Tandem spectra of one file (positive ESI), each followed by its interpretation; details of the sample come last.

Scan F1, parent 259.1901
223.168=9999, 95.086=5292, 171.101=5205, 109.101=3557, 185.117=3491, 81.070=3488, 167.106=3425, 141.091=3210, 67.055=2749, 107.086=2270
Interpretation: C14H27O4+; most likely C14H26O4 as [M+H]+. No structure assigned. Retention 52.1 min.
Peak assignments: 223.168: C14H23O2+ | 185.117: C10H17O3+ | 171.101: C9H15O3+ | 141.091: C8H13O2+ | 109.101: C8H13+ | 107.086: C8H11+ | 95.086: C7H11+ | 81.070: C6H9+ | 67.055: C5H7+

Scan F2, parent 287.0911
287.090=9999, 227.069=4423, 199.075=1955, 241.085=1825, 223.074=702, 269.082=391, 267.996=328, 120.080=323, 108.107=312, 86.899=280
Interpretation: C16H15O5+; most likely C16H14O5 as [M+H]+. No structure assigned. Retention 52.1 min.
Peak assignments: 287.090: C16H15O5+ precursor | 241.085: C15H13O3+ | 227.069: C14H11O3+ | 223.074: C15H11O2+ | 199.075: C13H11O2+
Possible structures for C16H14O5 [M+H]+ (probability): DNPA, CC1=C2C(=O)c3c(O)cccc3C=C2CC(CC(=O)O)O1: 0.43 | CC1OC(CC(=O)O)CC2=C1C(=O)c1ccccc1C2=O: 0.03 | other: 0.54

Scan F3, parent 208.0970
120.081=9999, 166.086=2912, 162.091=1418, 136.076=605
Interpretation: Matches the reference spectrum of N-acetylphenylalanine. Formula C11H13NO3, ion [M+H]+, structure CC(=O)NC(Cc1ccccc1)C(=O)O. Retention 52.1 min.
Peak assignments: 166.086: C9H12NO2+ | 162.091: C10H12NO+ | 120.081: C8H10N+ phenylalanine immonium

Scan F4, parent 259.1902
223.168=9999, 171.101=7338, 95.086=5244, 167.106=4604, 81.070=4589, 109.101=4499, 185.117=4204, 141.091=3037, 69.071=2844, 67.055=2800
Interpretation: C14H27O4+; most likely C14H26O4 as [M+H]+. No structure assigned. Retention 52.1 min.
Peak assignments: 223.168: C14H23O2+ | 185.117: C10H17O3+ | 171.101: C9H15O3+ | 141.091: C8H13O2+ | 109.101: C8H13+ | 95.086: C7H11+ | 81.070: C6H9+ | 69.071: C5H9+ | 67.055: C5H7+

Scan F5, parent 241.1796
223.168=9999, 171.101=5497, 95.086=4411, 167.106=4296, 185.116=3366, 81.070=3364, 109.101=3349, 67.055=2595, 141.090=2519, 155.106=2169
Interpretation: Ion formula C14H25O3+; adduct and structure open. Retention 52.1 min.
Peak assignments: 223.168: C14H23O2+ | 185.116: C10H17O3+ | 171.101: C9H15O3+ | 167.106: C10H15O2+ | 155.106: C9H15O2+ | 141.090: C8H13O2+ | 109.101: C8H13+ | 95.086: C7H11+ | 81.070: C6H9+ | 67.055: C5H7+

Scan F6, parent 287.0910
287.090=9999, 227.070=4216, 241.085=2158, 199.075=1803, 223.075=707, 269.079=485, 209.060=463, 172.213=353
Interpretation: C16H15O5+; most likely C16H14O5 as [M+H]+. No structure assigned. Retention 52.1 min.
Peak assignments: 287.090: C16H15O5+ precursor | 269.079: C16H13O4+ | 241.085: C15H13O3+ | 227.070: C14H11O3+ | 223.075: C15H11O2+ | 209.060: C14H9O2+ | 199.075: C13H11O2+
Possible structures for C16H14O5 [M+H]+ (probability): DNPA, CC1=C2C(=O)c3c(O)cccc3C=C2CC(CC(=O)O)O1: 0.43 | CC1OC(CC(=O)O)CC2=C1C(=O)c1ccccc1C2=O: 0.03 | other: 0.54

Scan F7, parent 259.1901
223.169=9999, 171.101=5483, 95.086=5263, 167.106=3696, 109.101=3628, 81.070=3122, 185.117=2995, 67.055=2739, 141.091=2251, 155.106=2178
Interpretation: C14H27O4+; most likely C14H26O4 as [M+H]+. No structure assigned. Retention 52.1 min.
Peak assignments: 223.169: C14H23O2+ | 185.117: C10H17O3+ | 171.101: C9H15O3+ | 155.106: C9H15O2+ | 141.091: C8H13O2+ | 109.101: C8H13+ | 95.086: C7H11+ | 81.070: C6H9+ | 67.055: C5H7+

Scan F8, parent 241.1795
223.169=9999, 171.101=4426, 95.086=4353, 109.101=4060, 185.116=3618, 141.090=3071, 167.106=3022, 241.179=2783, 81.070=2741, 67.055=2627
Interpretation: Ion formula C14H25O3+; adduct and structure open. Retention 52.1 min.
Peak assignments: 241.179: C14H25O3+ precursor | 223.169: C14H23O2+ | 185.116: C10H17O3+ | 171.101: C9H15O3+ | 167.106: C10H15O2+ | 141.090: C8H13O2+ | 109.101: C8H13+ | 95.086: C7H11+ | 81.070: C6H9+ | 67.055: C5H7+

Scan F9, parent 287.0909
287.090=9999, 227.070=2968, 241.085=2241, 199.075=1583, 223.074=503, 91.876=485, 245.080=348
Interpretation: C16H15O5+; most likely C16H14O5 as [M+H]+. No structure assigned. Retention 52.1 min.
Peak assignments: 287.090: C16H15O5+ precursor | 245.080: C14H13O4+ | 241.085: C15H13O3+ | 227.070: C14H11O3+ | 223.074: C15H11O2+ | 199.075: C13H11O2+
Possible structures for C16H14O5 [M+H]+ (probability): DNPA, CC1=C2C(=O)c3c(O)cccc3C=C2CC(CC(=O)O)O1: 0.43 | CC1OC(CC(=O)O)CC2=C1C(=O)c1ccccc1C2=O: 0.03 | other: 0.54

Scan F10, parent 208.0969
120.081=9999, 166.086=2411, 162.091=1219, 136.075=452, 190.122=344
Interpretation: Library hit: N-acetylphenylalanine; C11H13NO3; [M+H]+; CC(=O)NC(Cc1ccccc1)C(=O)O. Retention 52.1 min.
Peak assignments: 166.086: C9H12NO2+ | 162.091: C10H12NO+ | 120.081: C8H10N+ phenylalanine immonium

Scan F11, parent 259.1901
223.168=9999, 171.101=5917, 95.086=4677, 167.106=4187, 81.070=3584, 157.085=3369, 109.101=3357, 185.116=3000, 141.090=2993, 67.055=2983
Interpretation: C14H27O4+; most likely C14H26O4 as [M+H]+. No structure assigned. Retention 52.2 min.
Peak assignments: 223.168: C14H23O2+ | 185.116: C10H17O3+ | 171.101: C9H15O3+ | 157.085: C8H13O3+ | 141.090: C8H13O2+ | 109.101: C8H13+ | 95.086: C7H11+ | 81.070: C6H9+ | 67.055: C5H7+

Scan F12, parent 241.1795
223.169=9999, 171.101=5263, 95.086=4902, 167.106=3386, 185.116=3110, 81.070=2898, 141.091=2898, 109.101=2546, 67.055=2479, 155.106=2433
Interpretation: Ion formula C14H25O3+; adduct and structure open. Retention 52.2 min.
Peak assignments: 223.169: C14H23O2+ | 185.116: C10H17O3+ | 171.101: C9H15O3+ | 167.106: C10H15O2+ | 155.106: C9H15O2+ | 141.091: C8H13O2+ | 109.101: C8H13+ | 95.086: C7H11+ | 81.070: C6H9+ | 67.055: C5H7+

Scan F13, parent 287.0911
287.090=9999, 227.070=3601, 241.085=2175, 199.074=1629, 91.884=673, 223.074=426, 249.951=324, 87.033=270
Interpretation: C16H15O5+; most likely C16H14O5 as [M+H]+. No structure assigned. Retention 52.2 min.
Peak assignments: 287.090: C16H15O5+ precursor | 241.085: C15H13O3+ | 227.070: C14H11O3+ | 223.074: C15H11O2+ | 199.074: C13H11O2+
Possible structures for C16H14O5 [M+H]+ (probability): DNPA, CC1=C2C(=O)c3c(O)cccc3C=C2CC(CC(=O)O)O1: 0.43 | CC1OC(CC(=O)O)CC2=C1C(=O)c1ccccc1C2=O: 0.03 | other: 0.54

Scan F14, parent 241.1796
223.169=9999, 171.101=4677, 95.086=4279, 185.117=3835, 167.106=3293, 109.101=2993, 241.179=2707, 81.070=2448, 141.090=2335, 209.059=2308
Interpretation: Ion formula C14H25O3+; adduct and structure open. Retention 52.2 min.
Peak assignments: 241.179: C14H25O3+ precursor | 223.169: C14H23O2+ | 185.117: C10H17O3+ | 171.101: C9H15O3+ | 167.106: C10H15O2+ | 141.090: C8H13O2+ | 109.101: C8H13+ | 95.086: C7H11+ | 81.070: C6H9+

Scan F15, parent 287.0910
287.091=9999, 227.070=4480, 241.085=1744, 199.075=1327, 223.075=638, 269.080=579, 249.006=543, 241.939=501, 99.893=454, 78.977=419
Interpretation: C16H15O5+; most likely C16H14O5 as [M+H]+. No structure assigned. Retention 52.2 min.
Peak assignments: 287.091: C16H15O5+ precursor | 269.080: C16H13O4+ | 241.085: C15H13O3+ | 227.070: C14H11O3+ | 223.075: C15H11O2+ | 199.075: C13H11O2+
Possible structures for C16H14O5 [M+H]+ (probability): DNPA, CC1=C2C(=O)c3c(O)cccc3C=C2CC(CC(=O)O)O1: 0.43 | CC1OC(CC(=O)O)CC2=C1C(=O)c1ccccc1C2=O: 0.03 | other: 0.54

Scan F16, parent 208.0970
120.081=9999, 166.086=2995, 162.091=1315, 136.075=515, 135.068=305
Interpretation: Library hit: N-acetylphenylalanine; C11H13NO3; [M+H]+; CC(=O)NC(Cc1ccccc1)C(=O)O. Retention 52.2 min.
Peak assignments: 166.086: C9H12NO2+ | 162.091: C10H12NO+ | 120.081: C8H10N+ phenylalanine immonium

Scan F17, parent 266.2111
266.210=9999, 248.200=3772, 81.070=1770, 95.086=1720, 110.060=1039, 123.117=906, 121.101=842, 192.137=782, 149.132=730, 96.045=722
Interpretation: Ion formula C16H28NO2+; adduct and structure open. Retention 52.2 min.
Peak assignments: 266.210: C16H28NO2+ precursor | 248.200: C16H26NO+ | 192.137: C12H18NO+ | 149.132: C11H17+ | 123.117: C9H15+ | 121.101: C9H13+ | 110.060: C6H8NO+ | 96.045: C5H6NO+ | 95.086: C7H11+ | 81.070: C6H9+

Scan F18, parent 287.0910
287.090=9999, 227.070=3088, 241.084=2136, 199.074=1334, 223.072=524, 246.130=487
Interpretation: C16H15O5+; most likely C16H14O5 as [M+H]+. No structure assigned. Retention 52.2 min.
Peak assignments: 287.090: C16H15O5+ precursor | 241.084: C15H13O3+ | 227.070: C14H11O3+ | 199.074: C13H11O2+
Possible structures for C16H14O5 [M+H]+ (probability): DNPA, CC1=C2C(=O)c3c(O)cccc3C=C2CC(CC(=O)O)O1: 0.43 | CC1OC(CC(=O)O)CC2=C1C(=O)c1ccccc1C2=O: 0.03 | other: 0.54

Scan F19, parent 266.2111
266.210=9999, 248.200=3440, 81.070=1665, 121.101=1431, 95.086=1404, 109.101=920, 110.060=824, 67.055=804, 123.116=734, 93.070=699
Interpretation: Ion formula C16H28NO2+; adduct and structure open. Retention 52.2 min.
Peak assignments: 266.210: C16H28NO2+ precursor | 248.200: C16H26NO+ | 123.116: C9H15+ | 121.101: C9H13+ | 110.060: C6H8NO+ | 109.101: C8H13+ | 95.086: C7H11+ | 93.070: C7H9+ | 81.070: C6H9+ | 67.055: C5H7+

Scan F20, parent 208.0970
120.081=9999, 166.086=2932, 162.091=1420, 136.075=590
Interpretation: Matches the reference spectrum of N-acetylphenylalanine. Formula C11H13NO3, ion [M+H]+, structure CC(=O)NC(Cc1ccccc1)C(=O)O. Retention 52.2 min.
Peak assignments: 166.086: C9H12NO2+ | 162.091: C10H12NO+ | 120.081: C8H10N+ phenylalanine immonium

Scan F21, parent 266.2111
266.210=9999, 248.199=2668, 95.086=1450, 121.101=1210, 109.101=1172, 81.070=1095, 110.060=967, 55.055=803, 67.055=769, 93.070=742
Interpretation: Ion formula C16H28NO2+; adduct and structure open. Retention 52.3 min.
Peak assignments: 266.210: C16H28NO2+ precursor | 248.199: C16H26NO+ | 121.101: C9H13+ | 110.060: C6H8NO+ | 109.101: C8H13+ | 95.086: C7H11+ | 93.070: C7H9+ | 81.070: C6H9+ | 67.055: C5H7+ | 55.055: C4H7+

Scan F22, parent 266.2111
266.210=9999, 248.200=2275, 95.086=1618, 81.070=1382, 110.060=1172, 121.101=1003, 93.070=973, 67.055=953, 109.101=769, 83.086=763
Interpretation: Ion formula C16H28NO2+; adduct and structure open. Retention 52.3 min.
Peak assignments: 266.210: C16H28NO2+ precursor | 248.200: C16H26NO+ | 121.101: C9H13+ | 110.060: C6H8NO+ | 109.101: C8H13+ | 95.086: C7H11+ | 93.070: C7H9+ | 83.086: C6H11+ | 81.070: C6H9+ | 67.055: C5H7+

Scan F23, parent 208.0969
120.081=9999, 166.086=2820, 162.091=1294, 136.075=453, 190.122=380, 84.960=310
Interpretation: [M+H]+ of N-acetylphenylalanine (C11H13NO3); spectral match. O=C(C)NC(Cc1ccccc1)C(=O)O. Retention 52.3 min.
Peak assignments: 166.086: C9H12NO2+ | 162.091: C10H12NO+ | 120.081: C8H10N+ phenylalanine immonium

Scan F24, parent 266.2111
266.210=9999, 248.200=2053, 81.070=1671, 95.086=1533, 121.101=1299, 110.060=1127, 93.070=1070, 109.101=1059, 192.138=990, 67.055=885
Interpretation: Ion formula C16H28NO2+; adduct and structure open. Retention 52.3 min.
Peak assignments: 266.210: C16H28NO2+ precursor | 248.200: C16H26NO+ | 192.138: C12H18NO+ | 121.101: C9H13+ | 110.060: C6H8NO+ | 109.101: C8H13+ | 95.086: C7H11+ | 93.070: C7H9+ | 81.070: C6H9+ | 67.055: C5H7+

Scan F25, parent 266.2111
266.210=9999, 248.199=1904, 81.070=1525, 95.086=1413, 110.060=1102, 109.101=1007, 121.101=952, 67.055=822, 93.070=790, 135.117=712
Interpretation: Ion formula C16H28NO2+; adduct and structure open. Retention 52.3 min.
Peak assignments: 266.210: C16H28NO2+ precursor | 248.199: C16H26NO+ | 135.117: C10H15+ | 121.101: C9H13+ | 110.060: C6H8NO+ | 109.101: C8H13+ | 95.086: C7H11+ | 93.070: C7H9+ | 81.070: C6H9+ | 67.055: C5H7+

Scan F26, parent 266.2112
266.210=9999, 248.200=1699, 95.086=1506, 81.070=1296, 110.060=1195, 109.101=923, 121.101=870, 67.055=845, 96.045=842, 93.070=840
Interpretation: Ion formula C16H28NO2+; adduct and structure open. Retention 52.3 min.
Peak assignments: 266.210: C16H28NO2+ precursor | 248.200: C16H26NO+ | 121.101: C9H13+ | 110.060: C6H8NO+ | 109.101: C8H13+ | 96.045: C5H6NO+ | 95.086: C7H11+ | 93.070: C7H9+ | 81.070: C6H9+ | 67.055: C5H7+

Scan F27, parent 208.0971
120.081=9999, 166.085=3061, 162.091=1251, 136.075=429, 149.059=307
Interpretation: C11H13NO3, seen as [M+H]+. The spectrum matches N-acetylphenylalanine, CC(=O)NC(Cc1ccccc1)C(=O)O (MSI level 2). Retention 52.3 min.
Peak assignments: 166.085: C9H12NO2+ | 162.091: C10H12NO+ | 149.059: C9H9O2+ (piece *C(Cc1ccccc1)C(=O)O) | 120.081: C8H10N+ phenylalanine immonium

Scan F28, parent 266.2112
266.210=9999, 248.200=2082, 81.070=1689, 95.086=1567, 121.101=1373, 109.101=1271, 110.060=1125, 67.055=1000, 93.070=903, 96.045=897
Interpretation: Ion formula C16H28NO2+; adduct and structure open. Retention 52.4 min.
Peak assignments: 266.210: C16H28NO2+ precursor | 248.200: C16H26NO+ | 121.101: C9H13+ | 110.060: C6H8NO+ | 109.101: C8H13+ | 96.045: C5H6NO+ | 95.086: C7H11+ | 93.070: C7H9+ | 81.070: C6H9+ | 67.055: C5H7+

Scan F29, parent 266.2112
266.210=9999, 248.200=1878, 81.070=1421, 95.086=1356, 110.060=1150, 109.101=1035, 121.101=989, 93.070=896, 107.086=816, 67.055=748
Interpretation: Ion formula C16H28NO2+; adduct and structure open. Retention 52.4 min.
Peak assignments: 266.210: C16H28NO2+ precursor | 248.200: C16H26NO+ | 121.101: C9H13+ | 110.060: C6H8NO+ | 109.101: C8H13+ | 107.086: C8H11+ | 95.086: C7H11+ | 93.070: C7H9+ | 81.070: C6H9+ | 67.055: C5H7+

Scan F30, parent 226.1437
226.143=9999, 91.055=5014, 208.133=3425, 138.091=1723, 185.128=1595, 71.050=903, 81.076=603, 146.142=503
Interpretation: C12H20NO3+; most likely C12H19NO3 as [M+H]+. No structure assigned. Retention 52.4 min.
Peak assignments: 226.143: C12H20NO3+ precursor | 208.133: C12H18NO2+ | 138.091: C8H12NO+ | 91.055: C7H7+ | 71.050: C4H7O+

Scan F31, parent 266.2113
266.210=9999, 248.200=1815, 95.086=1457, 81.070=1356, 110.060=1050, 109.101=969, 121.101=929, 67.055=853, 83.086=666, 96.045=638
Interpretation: Ion formula C16H28NO2+; adduct and structure open. Retention 52.4 min.
Peak assignments: 266.210: C16H28NO2+ precursor | 248.200: C16H26NO+ | 121.101: C9H13+ | 110.060: C6H8NO+ | 109.101: C8H13+ | 96.045: C5H6NO+ | 95.086: C7H11+ | 83.086: C6H11+ | 81.070: C6H9+ | 67.055: C5H7+

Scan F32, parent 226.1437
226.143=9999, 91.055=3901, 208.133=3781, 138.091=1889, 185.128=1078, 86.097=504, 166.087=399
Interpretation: C12H20NO3+; most likely C12H19NO3 as [M+H]+. No structure assigned. Retention 52.4 min.
Peak assignments: 226.143: C12H20NO3+ precursor | 208.133: C12H18NO2+ | 166.087: C9H12NO2+ | 138.091: C8H12NO+ | 91.055: C7H7+ | 86.097: C5H12N+

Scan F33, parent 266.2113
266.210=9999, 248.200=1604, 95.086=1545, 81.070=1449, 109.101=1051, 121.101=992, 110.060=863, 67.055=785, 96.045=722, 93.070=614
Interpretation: Ion formula C16H28NO2+; adduct and structure open. Retention 52.4 min.
Peak assignments: 266.210: C16H28NO2+ precursor | 248.200: C16H26NO+ | 121.101: C9H13+ | 110.060: C6H8NO+ | 109.101: C8H13+ | 96.045: C5H6NO+ | 95.086: C7H11+ | 93.070: C7H9+ | 81.070: C6H9+ | 67.055: C5H7+

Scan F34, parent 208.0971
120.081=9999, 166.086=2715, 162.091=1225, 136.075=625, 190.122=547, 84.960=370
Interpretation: Level 2: N-acetylphenylalanine | C11H13NO3 | [M+H]+ | CC(=O)NC(Cc1ccccc1)C(=O)O. Retention 52.4 min.
Peak assignments: 166.086: C9H12NO2+ | 162.091: C10H12NO+ | 120.081: C8H10N+ phenylalanine immonium

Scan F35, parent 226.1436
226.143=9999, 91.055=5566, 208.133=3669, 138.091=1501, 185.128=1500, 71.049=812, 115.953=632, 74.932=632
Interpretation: C12H20NO3+; most likely C12H19NO3 as [M+H]+. No structure assigned. Retention 52.4 min.
Peak assignments: 226.143: C12H20NO3+ precursor | 208.133: C12H18NO2+ | 138.091: C8H12NO+ | 91.055: C7H7+ | 71.049: C4H7O+

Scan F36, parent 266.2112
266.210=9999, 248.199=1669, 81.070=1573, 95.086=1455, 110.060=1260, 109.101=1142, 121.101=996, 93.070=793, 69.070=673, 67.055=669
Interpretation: Ion formula C16H28NO2+; adduct and structure open. Retention 52.5 min.
Peak assignments: 266.210: C16H28NO2+ precursor | 248.199: C16H26NO+ | 121.101: C9H13+ | 110.060: C6H8NO+ | 109.101: C8H13+ | 95.086: C7H11+ | 93.070: C7H9+ | 81.070: C6H9+ | 69.070: C5H9+ | 67.055: C5H7+

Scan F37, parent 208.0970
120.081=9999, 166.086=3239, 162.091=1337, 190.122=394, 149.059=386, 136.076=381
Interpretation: Level 2: N-acetylphenylalanine | C11H13NO3 | [M+H]+ | CC(=O)NC(Cc1ccccc1)C(=O)O. Retention 52.5 min.
Peak assignments: 166.086: C9H12NO2+ | 162.091: C10H12NO+ | 149.059: C9H9O2+ (piece *C(Cc1ccccc1)C(=O)O) | 120.081: C8H10N+ phenylalanine immonium

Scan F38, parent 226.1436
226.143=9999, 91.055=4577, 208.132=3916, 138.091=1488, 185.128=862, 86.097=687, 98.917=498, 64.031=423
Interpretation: C12H20NO3+; most likely C12H19NO3 as [M+H]+. No structure assigned. Retention 52.5 min.
Peak assignments: 226.143: C12H20NO3+ precursor | 208.132: C12H18NO2+ | 138.091: C8H12NO+ | 91.055: C7H7+ | 86.097: C5H12N+

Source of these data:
Organism or sample type: Streptomyces coelicolor
Acquired on: Diones UltiMate 3000
Preparation in this study: Crude extracts of Streptomyces coelicolor analysed by UPLC-MS/MS on a Dionex UltiMate 3000 system.
Study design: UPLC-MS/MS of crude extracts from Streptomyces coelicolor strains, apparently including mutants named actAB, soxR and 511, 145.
Project: Streptomyces data August 2019
MassIVE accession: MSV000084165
